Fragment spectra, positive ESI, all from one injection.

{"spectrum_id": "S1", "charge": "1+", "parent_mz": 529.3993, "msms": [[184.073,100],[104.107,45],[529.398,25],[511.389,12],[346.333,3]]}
Formula only (level 4): ion C32H53N2O4+; adduct uncertain. RT 485 s.

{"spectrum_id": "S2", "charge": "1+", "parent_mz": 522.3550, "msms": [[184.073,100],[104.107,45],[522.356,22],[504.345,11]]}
Level 3: LPC 18:1 | C26H52NO7P | [M+H]+. RT 489 s.

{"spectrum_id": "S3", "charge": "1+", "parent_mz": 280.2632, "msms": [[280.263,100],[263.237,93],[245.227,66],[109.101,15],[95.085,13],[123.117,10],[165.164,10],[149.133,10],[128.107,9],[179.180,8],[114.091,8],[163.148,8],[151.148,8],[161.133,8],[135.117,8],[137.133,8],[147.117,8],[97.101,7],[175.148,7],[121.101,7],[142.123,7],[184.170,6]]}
Composition C18H34NO+; not identified further. RT 499 s.

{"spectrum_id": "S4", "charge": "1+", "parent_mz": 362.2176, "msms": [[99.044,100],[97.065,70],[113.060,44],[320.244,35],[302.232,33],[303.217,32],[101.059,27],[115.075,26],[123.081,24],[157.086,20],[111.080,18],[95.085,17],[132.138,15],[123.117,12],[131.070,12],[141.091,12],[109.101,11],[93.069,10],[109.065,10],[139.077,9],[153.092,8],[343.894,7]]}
Composition C17H32NO7+; not identified further. RT 507 s.

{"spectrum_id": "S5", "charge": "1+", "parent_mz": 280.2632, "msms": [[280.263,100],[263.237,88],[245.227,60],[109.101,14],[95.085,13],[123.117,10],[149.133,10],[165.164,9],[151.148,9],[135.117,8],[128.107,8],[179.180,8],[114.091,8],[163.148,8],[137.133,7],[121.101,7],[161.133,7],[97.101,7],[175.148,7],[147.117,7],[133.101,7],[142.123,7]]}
Composition C18H34NO+; not identified further. Class: Fatty Acyls. RT 516 s.

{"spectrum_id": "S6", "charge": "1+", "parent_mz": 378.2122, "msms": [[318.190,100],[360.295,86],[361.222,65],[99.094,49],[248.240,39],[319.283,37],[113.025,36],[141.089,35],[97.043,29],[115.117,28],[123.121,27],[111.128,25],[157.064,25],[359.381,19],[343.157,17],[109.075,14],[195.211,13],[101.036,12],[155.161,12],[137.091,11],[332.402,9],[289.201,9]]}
No annotation. RT 518 s.

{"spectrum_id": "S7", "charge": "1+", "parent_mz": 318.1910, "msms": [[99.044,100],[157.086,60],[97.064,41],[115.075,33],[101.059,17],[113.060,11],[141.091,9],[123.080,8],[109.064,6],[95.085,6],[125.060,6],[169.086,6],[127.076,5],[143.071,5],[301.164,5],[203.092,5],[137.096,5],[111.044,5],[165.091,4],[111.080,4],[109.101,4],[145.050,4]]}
Composition C15H28NO6+; not identified further. RT 522 s.

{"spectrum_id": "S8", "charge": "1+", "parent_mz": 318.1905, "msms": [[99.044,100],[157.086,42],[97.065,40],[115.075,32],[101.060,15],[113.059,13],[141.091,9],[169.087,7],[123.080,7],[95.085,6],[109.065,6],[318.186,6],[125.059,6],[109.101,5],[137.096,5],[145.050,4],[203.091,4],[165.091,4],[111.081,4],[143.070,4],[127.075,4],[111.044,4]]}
C15H28NO6+; most likely C15H24O6 as [M+NH4]+. No structure assigned. RT 538 s.

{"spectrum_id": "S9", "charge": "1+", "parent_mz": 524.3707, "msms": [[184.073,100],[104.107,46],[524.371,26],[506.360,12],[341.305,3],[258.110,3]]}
Level 3: LPC 18:0 | C26H54NO7P | [M+H]+. RT 556 s.

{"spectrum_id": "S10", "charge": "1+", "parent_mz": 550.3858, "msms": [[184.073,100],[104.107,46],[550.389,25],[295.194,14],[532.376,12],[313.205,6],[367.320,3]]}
[M+H]+ of LPC 20:1, C28H56NO7P (rule-based lipid annotation). RT 559 s.

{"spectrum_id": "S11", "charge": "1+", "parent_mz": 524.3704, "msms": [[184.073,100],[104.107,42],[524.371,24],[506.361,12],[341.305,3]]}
Lipid: LPC 18:0 (C26H54NO7P, [M+H]+). RT 568 s.

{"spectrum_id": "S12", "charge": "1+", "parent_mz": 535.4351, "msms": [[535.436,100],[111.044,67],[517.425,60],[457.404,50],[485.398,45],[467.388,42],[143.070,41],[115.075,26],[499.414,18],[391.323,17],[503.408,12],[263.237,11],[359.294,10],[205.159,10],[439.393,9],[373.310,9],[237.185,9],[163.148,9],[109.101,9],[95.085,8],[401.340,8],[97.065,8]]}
Tentative composition C33H59O5+. RT 576 s.

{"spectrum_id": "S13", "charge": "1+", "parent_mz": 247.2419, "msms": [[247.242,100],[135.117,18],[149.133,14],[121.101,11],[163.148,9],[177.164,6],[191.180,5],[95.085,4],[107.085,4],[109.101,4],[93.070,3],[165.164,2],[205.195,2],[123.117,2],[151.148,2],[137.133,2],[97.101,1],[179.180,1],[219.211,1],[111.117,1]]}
Composition C18H31+; not identified further. RT 578 s.

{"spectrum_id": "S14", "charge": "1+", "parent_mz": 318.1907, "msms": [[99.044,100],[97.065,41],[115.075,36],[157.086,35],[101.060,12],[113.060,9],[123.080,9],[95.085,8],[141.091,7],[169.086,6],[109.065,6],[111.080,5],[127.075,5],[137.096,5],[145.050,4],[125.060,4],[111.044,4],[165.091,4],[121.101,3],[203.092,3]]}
Composition C15H28NO6+; not identified further. RT 597 s.

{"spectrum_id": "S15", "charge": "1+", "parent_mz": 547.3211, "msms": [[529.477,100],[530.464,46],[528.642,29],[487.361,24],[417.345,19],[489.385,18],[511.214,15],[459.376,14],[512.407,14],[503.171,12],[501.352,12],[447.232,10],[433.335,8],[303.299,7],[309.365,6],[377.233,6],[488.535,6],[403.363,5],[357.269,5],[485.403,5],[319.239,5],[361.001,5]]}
No annotation. RT 599 s.

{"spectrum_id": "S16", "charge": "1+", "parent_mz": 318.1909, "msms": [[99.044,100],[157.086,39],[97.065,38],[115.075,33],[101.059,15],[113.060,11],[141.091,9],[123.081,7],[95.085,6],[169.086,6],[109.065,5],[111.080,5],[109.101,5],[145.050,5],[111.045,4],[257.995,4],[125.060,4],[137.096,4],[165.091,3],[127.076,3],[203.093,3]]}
C15H28NO6+; most likely C15H24O6 as [M+NH4]+. No structure assigned. RT 612 s.

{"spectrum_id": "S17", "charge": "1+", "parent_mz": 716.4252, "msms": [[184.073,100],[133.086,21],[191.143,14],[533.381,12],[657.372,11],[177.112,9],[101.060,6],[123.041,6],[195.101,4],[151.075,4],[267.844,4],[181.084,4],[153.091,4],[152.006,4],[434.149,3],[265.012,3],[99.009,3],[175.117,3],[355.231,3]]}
Fragments are those of a phosphatidylcholine. Mass fits PC 32:9, C40H62NO8P, as [M+H]+. RT 613 s.

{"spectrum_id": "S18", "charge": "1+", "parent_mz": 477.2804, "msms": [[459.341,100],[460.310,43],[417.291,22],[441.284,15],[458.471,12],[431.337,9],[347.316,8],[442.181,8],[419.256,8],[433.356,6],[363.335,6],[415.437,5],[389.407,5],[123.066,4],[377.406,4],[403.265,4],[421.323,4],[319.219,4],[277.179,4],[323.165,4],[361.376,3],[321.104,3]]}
No annotation. RT 617 s.

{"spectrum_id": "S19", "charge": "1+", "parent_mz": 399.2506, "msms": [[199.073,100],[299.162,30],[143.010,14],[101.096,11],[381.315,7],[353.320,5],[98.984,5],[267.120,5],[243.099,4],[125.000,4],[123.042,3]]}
Tentative: Tri(butoxyethyl)phosphate (C18H39O7P, [M+H]+), C(CC)COCCOP(=O)(OCCOCCCC)OCCOCCCC, or a close isomer. (Organic acids and derivatives / Organic phosphoric acids and derivatives). RT 618 s.

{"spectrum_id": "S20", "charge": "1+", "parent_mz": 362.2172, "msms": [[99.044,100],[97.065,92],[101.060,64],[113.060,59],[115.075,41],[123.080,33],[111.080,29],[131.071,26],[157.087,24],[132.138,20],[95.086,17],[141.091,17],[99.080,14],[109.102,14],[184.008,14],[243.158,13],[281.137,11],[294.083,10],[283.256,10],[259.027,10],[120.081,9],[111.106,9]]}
Composition C17H32NO7+; not identified further. RT 621 s.

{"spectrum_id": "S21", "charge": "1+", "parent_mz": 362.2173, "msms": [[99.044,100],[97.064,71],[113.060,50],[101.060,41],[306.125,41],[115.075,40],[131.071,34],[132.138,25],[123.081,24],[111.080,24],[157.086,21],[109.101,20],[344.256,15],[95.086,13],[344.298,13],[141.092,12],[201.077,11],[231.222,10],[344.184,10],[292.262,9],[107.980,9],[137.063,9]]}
Composition C17H32NO7+; not identified further. RT 629 s.

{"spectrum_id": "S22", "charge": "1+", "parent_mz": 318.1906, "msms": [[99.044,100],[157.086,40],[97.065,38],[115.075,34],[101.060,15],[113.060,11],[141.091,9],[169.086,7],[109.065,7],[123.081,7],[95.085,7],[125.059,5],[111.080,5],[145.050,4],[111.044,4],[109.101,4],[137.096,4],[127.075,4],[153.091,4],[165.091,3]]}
Composition C15H28NO6+; not identified further. RT 640 s.

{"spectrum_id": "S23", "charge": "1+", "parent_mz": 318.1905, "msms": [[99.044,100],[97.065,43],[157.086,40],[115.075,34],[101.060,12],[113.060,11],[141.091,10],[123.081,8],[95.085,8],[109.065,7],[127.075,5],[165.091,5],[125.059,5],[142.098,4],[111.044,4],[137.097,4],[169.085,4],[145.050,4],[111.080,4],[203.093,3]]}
C15H28NO6+; most likely C15H24O6 as [M+NH4]+. No structure assigned. RT 658 s.

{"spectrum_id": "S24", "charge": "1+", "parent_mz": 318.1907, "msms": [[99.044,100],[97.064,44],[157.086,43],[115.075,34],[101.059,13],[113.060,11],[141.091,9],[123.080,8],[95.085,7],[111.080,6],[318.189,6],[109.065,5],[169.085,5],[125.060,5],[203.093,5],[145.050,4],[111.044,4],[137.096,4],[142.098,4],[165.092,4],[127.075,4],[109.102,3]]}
Composition C15H28NO6+; not identified further. RT 668 s.

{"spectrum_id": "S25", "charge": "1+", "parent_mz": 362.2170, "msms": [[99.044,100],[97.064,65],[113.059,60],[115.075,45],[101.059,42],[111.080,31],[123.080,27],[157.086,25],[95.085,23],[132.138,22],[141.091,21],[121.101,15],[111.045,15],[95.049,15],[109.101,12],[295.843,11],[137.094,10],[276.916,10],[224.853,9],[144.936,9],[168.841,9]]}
Composition C17H32NO7+; not identified further. RT 675 s.

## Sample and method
Organism: Homo sapiens
Mass spectrometer: LTQ Velos ETD
Material: blood plasma
Method: LC-MS/MS lipidomics positive mode
Clinical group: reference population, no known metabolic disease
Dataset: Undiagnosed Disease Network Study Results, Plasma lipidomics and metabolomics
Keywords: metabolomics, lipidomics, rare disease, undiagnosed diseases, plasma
